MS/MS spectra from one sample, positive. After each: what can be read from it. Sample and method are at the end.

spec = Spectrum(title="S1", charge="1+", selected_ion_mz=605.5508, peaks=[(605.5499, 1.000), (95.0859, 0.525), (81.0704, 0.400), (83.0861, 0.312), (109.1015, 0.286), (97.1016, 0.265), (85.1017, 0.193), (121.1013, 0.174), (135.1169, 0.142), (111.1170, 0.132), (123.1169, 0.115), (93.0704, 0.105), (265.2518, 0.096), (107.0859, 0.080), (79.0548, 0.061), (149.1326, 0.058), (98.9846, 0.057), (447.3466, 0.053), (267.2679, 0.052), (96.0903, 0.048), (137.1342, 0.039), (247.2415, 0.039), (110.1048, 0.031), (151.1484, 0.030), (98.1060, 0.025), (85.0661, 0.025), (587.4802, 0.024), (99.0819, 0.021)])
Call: The ion is C39H73O4+. Likely class: Glycerolipids. (p = 1.00). Elutes at 376 s.
Peak formulas, by exact mass: m/z 605.5499 C39H73O4+ precursor | m/z 267.2679 C18H35O+ | m/z 265.2518 C18H33O+ | m/z 247.2415 C18H31+ | m/z 151.1484 C11H19+ | m/z 149.1326 C11H17+ | m/z 135.1169 C10H15+ | m/z 123.1169 C9H15+ | m/z 111.1170 C8H15+ | m/z 109.1015 C8H13+ | m/z 107.0859 C8H11+ | m/z 97.1016 C7H13+ | m/z 95.0859 C7H11+ | m/z 93.0704 C7H9+ | m/z 85.1017 C6H13+ | m/z 83.0861 C6H11+ | m/z 81.0704 C6H9+ | m/z 79.0548 C6H7+

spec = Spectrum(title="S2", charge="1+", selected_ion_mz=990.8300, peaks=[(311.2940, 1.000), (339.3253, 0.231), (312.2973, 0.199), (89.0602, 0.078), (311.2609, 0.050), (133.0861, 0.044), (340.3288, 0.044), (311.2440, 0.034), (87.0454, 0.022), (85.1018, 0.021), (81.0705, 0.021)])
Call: No confident match or formula. Elutes at 373 s.

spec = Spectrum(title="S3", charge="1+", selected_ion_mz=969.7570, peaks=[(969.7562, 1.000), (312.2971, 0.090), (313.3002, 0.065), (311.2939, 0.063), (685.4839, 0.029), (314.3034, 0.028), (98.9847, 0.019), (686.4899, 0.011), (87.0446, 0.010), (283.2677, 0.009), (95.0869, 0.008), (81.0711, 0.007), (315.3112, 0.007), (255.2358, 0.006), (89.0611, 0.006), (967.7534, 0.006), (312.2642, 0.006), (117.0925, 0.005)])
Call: No annotation. Elutes at 372 s.

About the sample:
Organism: Homo sapiens
MS platform: Q Exactive
Preparation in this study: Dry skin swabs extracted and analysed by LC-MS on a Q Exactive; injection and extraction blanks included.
Time: 18 days since placement
Clinical group: post rupture
Material: skin swab, left hip (dry swab)
Title: Swabs from Forensics Body Decomposition Project
Keywords: Corpse, Swab, Decomposition
